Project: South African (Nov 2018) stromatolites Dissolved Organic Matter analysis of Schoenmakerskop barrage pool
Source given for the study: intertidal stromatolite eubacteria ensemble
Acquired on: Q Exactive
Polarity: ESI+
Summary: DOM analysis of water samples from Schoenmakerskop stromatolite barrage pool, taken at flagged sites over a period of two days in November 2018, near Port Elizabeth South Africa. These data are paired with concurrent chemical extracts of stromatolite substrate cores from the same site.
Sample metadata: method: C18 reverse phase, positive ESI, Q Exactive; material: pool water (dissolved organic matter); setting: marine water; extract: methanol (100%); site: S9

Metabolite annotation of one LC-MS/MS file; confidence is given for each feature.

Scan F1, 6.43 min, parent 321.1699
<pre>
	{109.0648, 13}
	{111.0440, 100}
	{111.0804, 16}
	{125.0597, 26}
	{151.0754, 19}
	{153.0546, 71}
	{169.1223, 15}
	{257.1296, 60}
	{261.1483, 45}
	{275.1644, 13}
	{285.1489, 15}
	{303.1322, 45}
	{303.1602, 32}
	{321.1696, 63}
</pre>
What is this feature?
Fragment formulas: 261.1483 C16H21O3+, 153.0546 C8H9O3+, 151.0754 C9H11O2+, 125.0597 C7H9O2+, 111.0804 C7H11O+, 111.0440 C6H7O2+. Ion formula C18H25O5+; adduct and structure open.

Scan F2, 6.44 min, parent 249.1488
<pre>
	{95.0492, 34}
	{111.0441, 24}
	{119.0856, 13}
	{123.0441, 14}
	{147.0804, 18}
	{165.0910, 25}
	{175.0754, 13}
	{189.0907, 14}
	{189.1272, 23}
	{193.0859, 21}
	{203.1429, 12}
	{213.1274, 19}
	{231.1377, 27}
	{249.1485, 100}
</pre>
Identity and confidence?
Fragment formulas: 231.1377 C15H19O2+, 165.0910 C10H13O2+, 111.0441 C6H7O2+, 95.0492 C6H7O+. Ion formula C15H21O3+; adduct and structure open.

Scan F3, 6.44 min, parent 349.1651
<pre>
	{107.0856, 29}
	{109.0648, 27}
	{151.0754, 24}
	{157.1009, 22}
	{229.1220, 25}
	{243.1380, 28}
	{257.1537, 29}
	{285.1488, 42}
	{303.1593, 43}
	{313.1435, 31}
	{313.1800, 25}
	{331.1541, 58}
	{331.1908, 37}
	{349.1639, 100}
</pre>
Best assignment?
Fragments: 331.1541 C19H23O5+, 303.1593 C18H23O4+, 285.1488 C18H21O3+. Ion formula C19H25O6+; adduct and structure open.

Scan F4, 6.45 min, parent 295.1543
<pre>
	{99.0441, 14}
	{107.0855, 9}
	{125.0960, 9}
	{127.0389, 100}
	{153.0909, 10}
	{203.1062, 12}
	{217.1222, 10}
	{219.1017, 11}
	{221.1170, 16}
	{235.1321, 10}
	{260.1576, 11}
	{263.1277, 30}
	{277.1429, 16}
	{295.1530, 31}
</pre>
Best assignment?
Main product ions: 277.1429 C16H21O4+, 263.1277 C15H19O4+, 127.0389 C6H7O3+. C16H23O5+; most likely C16H22O5 as [M+H]+. No structure assigned.

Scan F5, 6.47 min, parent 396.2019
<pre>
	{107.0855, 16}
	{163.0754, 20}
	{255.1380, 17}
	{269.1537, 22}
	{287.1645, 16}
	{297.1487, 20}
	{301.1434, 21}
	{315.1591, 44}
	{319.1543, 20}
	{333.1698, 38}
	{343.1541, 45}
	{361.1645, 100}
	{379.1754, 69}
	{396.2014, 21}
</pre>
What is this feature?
Fragment formulas: 379.1754 C20H27O7+, 361.1645 C20H25O6+, 343.1541 C20H23O5+, 315.1591 C19H23O4+. C20H30NO7+; most likely C20H26O7 as [M+NH4]+. No structure assigned.

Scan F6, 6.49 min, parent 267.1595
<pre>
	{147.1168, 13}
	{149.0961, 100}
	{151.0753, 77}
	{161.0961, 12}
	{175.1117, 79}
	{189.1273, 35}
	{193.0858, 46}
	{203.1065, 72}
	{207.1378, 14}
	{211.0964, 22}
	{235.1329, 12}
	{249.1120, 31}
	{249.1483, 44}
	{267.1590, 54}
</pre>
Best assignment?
Fragment formulas: 175.1117 C12H15O+, 151.0753 C9H11O2+, 149.0961 C10H13O+. Ion formula C15H23O4+; adduct and structure open.

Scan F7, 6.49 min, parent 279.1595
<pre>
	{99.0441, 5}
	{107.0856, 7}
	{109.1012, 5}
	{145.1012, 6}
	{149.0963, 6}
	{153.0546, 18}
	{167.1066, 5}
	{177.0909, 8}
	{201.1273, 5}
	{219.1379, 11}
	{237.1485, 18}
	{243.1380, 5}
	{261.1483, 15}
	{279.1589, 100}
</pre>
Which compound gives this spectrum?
Peaks explained: 237.1485 C14H21O3+, 153.0546 C8H9O3+. Ion formula C16H23O4+; adduct and structure open.

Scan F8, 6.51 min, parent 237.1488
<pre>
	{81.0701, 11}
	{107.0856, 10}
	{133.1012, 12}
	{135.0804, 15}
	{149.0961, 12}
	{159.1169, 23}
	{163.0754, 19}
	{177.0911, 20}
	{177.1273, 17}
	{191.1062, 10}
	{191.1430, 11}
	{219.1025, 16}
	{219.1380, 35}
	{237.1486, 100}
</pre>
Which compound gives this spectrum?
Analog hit: parthenolide | C=C1C(=O)OC2C1CCC(C)=CCCC1(C)OC21 | [M+H]+ | delta -12.0000 | -C. 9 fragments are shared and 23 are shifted. So [M+H]+ of C14H20O3. Treat the relationship as a lead only. Co-elutes with F7, which gives this ion as a fragment: possibly formed in the source.

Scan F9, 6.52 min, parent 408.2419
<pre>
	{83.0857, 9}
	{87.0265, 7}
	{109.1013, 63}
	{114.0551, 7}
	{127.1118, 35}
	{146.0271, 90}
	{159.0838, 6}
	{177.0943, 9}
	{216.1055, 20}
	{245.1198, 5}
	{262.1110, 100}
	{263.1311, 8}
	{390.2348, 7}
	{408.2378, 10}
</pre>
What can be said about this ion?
Peaks explained: 262.1110 C11H20NO4S+, 146.0271 C5H8NO2S+. C19H38NO6S+; most likely C19H37NO6S as [M+H]+. No structure assigned.

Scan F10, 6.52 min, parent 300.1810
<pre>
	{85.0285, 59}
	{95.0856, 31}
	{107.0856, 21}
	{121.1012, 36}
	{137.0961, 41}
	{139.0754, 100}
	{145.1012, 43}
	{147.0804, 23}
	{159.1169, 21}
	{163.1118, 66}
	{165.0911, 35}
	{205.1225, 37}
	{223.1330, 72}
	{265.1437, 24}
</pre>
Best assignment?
Main product ions: 223.1330 C13H19O3+, 139.0754 C8H11O2+. Ion formula C15H26NO5+; adduct and structure open.

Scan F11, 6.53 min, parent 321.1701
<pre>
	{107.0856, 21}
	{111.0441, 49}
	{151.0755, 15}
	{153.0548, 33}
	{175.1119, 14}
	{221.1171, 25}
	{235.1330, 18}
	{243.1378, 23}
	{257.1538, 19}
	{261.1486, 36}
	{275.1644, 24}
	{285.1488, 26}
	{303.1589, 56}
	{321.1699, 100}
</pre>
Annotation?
Fragments: 303.1589 C18H23O4+, 261.1486 C16H21O3+, 111.0441 C6H7O2+. Ion formula C18H25O5+; adduct and structure open.

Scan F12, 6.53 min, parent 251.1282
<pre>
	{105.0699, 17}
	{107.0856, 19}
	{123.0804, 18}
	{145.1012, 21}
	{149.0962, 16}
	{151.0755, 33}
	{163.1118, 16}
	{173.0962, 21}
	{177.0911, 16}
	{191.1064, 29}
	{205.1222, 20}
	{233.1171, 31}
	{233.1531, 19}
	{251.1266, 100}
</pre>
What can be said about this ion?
Fragment formulas: 233.1171 C14H17O3+, 191.1064 C12H15O2+, 151.0755 C9H11O2+. Ion formula C14H19O4+; adduct and structure open.

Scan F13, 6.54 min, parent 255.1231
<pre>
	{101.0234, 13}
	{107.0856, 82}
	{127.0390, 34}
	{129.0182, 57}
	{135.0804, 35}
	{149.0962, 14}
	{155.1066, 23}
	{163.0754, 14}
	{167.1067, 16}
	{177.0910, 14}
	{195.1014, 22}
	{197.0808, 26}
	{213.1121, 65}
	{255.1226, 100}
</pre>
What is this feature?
Fragments: 213.1121 C11H17O4+, 107.0856 C8H11+. Ion formula C13H19O5+; adduct and structure open.

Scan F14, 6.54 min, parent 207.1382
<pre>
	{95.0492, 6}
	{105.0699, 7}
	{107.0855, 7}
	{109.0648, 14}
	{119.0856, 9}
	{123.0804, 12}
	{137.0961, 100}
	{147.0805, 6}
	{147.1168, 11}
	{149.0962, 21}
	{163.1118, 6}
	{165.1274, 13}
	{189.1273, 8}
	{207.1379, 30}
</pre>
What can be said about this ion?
Peaks explained: 149.0962 C10H13O+, 137.0961 C9H13O+, 109.0648 C7H9O+. Ion formula C13H19O2+; adduct and structure open.

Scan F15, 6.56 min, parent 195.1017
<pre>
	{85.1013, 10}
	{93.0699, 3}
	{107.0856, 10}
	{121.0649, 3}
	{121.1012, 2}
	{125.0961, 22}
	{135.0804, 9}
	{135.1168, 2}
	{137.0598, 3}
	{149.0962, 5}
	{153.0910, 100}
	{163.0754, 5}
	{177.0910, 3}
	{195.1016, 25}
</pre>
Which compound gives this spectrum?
Fragment formulas: 153.0910 C9H13O2+, 135.0804 C9H11O+, 125.0961 C8H13O+, 107.0856 C8H11+. Ion formula C11H15O3+; adduct and structure open. Possibly an in-source product of F13.

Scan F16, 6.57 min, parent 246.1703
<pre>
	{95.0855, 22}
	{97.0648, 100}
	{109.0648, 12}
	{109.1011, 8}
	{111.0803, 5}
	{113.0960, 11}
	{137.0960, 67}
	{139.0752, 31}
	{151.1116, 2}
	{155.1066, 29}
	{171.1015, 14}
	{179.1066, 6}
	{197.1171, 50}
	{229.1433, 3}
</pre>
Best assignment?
Peaks explained: 137.0960 C9H13O+, 97.0648 C6H9O+. C12H24NO4+; most likely C12H20O4 as [M+NH4]+. No structure assigned.

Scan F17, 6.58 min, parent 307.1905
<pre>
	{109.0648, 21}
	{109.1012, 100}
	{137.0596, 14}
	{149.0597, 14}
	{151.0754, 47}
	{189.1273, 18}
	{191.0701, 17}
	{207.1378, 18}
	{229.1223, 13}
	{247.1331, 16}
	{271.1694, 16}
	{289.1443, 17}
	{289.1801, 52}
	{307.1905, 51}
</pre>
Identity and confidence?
Fragments: 289.1801 C18H25O3+, 151.0754 C9H11O2+, 109.1012 C8H13+, 109.0648 C7H9O+. Ion formula C18H27O4+; adduct and structure open.

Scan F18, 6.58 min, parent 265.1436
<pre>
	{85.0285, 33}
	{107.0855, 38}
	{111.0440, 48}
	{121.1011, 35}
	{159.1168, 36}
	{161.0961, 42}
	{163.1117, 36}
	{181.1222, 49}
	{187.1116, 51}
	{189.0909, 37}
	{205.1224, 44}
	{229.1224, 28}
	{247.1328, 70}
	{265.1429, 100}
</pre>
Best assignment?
Fragments: 247.1328 C15H19O3+, 187.1116 C13H15O+, 181.1222 C11H17O2+, 111.0440 C6H7O2+. Ion formula C15H21O4+; adduct and structure open.

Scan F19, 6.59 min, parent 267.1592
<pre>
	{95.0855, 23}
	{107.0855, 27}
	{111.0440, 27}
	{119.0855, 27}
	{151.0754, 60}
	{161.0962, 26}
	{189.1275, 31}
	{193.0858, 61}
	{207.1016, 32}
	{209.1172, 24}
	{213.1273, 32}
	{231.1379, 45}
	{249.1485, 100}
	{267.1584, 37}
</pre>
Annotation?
Peaks explained: 249.1485 C15H21O3+, 193.0858 C11H13O3+. Ion formula C15H23O4+; adduct and structure open.

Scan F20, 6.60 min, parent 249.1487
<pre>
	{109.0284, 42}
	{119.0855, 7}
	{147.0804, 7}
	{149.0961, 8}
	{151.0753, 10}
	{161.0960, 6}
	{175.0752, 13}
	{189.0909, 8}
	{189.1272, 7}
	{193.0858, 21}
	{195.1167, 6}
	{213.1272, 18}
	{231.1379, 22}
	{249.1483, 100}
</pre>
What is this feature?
Fragments: 231.1379 C15H19O2+, 213.1272 C15H17O+, 193.0858 C11H13O3+, 175.0752 C11H11O2+, 151.0753 C9H11O2+, 109.0284 C6H5O2+. Ion formula C15H21O3+; adduct and structure open.

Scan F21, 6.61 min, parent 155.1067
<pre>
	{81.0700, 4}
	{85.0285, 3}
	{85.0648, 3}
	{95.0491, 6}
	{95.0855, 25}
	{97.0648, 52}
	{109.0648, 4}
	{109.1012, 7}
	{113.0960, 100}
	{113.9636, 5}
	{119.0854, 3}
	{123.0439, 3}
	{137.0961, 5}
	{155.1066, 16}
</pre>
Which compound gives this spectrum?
Assigned ions: 113.0960 C7H13O+, 97.0648 C6H9O+. Ion formula C9H15O2+; adduct and structure open. Possibly an in-source product of F16.

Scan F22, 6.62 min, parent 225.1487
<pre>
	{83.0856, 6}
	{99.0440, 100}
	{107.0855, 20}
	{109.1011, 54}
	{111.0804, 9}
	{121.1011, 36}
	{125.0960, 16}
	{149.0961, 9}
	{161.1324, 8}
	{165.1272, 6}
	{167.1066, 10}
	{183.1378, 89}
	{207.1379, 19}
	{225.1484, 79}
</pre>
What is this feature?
Fragment formulas: 207.1379 C13H19O2+, 183.1378 C11H19O2+, 121.1011 C9H13+, 109.1011 C8H13+, 107.0855 C8H11+, 99.0440 C5H7O2+. Ion formula C13H21O3+; adduct and structure open.

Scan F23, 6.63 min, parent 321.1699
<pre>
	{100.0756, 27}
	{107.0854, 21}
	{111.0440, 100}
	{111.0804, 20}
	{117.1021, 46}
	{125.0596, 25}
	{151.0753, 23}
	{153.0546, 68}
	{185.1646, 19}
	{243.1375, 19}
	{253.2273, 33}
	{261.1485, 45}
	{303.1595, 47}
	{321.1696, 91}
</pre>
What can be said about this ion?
Assigned ions: 303.1595 C18H23O4+, 261.1485 C16H21O3+, 153.0546 C8H9O3+, 151.0753 C9H11O2+, 125.0596 C7H9O2+, 111.0440 C6H7O2+. Ion formula C18H25O5+; adduct and structure open.

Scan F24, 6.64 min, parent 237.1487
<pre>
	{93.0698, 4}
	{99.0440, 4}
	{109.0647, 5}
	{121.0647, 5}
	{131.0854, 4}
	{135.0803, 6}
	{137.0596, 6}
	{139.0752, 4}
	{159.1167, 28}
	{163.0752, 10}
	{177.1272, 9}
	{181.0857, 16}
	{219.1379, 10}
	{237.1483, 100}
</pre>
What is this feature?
Fragments: 219.1379 C14H19O2+, 181.0857 C10H13O3+, 159.1167 C12H15+. C14H21O3+; most likely C14H20O3 as [M+H]+. No structure assigned.

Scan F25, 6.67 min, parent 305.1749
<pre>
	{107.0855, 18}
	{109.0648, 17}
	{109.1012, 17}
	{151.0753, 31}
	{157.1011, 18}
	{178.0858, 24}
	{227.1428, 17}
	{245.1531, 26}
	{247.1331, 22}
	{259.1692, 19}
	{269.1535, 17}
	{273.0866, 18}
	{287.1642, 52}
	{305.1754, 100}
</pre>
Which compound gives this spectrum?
Assigned ions: 287.1642 C18H23O3+, 259.1692 C17H23O2+, 247.1331 C15H19O3+, 245.1531 C16H21O2+, 151.0753 C9H11O2+, 107.0855 C8H11+. Ion formula C18H25O4+; adduct and structure open.

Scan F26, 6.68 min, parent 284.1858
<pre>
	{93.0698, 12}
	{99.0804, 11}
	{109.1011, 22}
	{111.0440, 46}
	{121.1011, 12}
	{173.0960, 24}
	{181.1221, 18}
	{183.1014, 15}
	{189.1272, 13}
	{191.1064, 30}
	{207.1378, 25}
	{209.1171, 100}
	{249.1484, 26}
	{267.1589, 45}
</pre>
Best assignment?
Fragments: 267.1589 C15H23O4+, 209.1171 C12H17O3+, 191.1064 C12H15O2+, 111.0440 C6H7O2+. C15H26NO4+; most likely C15H22O4 as [M+NH4]+. No structure assigned.

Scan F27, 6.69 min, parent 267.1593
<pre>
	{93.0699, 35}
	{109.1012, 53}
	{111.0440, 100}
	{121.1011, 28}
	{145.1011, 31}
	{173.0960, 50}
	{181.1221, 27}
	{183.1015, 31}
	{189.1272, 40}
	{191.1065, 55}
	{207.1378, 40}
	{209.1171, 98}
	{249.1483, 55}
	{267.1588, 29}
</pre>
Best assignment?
Fragments: 209.1171 C12H17O3+, 111.0440 C6H7O2+. Ion formula C15H23O4+; adduct and structure open.

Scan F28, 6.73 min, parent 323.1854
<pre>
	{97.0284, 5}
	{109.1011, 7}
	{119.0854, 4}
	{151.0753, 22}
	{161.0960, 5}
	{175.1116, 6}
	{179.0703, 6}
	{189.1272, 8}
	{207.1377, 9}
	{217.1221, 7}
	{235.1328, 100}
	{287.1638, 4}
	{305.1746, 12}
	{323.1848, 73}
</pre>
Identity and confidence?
Fragment formulas: 235.1328 C14H19O3+, 151.0753 C9H11O2+. Ion formula C18H27O5+; adduct and structure open.

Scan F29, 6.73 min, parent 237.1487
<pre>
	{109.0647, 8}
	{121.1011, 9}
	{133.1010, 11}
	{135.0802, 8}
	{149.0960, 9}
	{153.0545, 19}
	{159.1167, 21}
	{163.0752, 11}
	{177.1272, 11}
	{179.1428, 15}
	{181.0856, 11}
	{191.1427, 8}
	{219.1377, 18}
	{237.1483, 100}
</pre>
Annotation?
Ion formula C14H21O3+; adduct and structure open.

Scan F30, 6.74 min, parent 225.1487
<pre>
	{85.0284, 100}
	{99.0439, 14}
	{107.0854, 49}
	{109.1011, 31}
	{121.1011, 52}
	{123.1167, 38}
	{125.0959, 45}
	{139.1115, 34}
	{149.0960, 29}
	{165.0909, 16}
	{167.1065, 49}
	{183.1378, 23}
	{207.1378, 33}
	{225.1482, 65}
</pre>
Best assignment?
Assigned ions: 167.1065 C10H15O2+, 121.1011 C9H13+, 107.0854 C8H11+, 85.0284 C4H5O2+. Ion formula C13H21O3+; adduct and structure open.

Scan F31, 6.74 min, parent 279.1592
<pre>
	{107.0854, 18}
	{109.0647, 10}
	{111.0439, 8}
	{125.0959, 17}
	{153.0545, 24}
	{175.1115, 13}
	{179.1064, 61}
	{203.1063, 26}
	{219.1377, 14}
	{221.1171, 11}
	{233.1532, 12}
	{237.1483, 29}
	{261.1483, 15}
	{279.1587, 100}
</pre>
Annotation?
Main product ions: 237.1483 C14H21O3+, 203.1063 C13H15O2+, 179.1064 C11H15O2+, 153.0545 C8H9O3+, 125.0959 C8H13O+, 107.0854 C8H11+. Ion formula C16H23O4+; adduct and structure open.

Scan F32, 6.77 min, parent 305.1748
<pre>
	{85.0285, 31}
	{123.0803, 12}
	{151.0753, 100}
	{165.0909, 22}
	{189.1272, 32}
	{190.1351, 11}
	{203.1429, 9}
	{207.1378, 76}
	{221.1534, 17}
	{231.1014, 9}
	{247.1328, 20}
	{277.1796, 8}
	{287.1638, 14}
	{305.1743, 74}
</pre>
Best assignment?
Assigned ions: 207.1378 C13H19O2+, 151.0753 C9H11O2+. Ion formula C18H25O4+; adduct and structure open.

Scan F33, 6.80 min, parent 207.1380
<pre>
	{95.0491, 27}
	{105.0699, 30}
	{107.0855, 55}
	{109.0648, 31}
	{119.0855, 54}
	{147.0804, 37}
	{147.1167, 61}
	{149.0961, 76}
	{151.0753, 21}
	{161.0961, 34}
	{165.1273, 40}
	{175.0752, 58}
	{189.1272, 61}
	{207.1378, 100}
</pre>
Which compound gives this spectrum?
Assigned ions: 189.1272 C13H17O+, 165.1273 C11H17O+, 149.0961 C10H13O+, 147.1167 C11H15+, 119.0855 C9H11+, 107.0855 C8H11+. Ion formula C13H19O2+; adduct and structure open. Co-elutes with F30, which gives this ion as a fragment: possibly formed in the source.
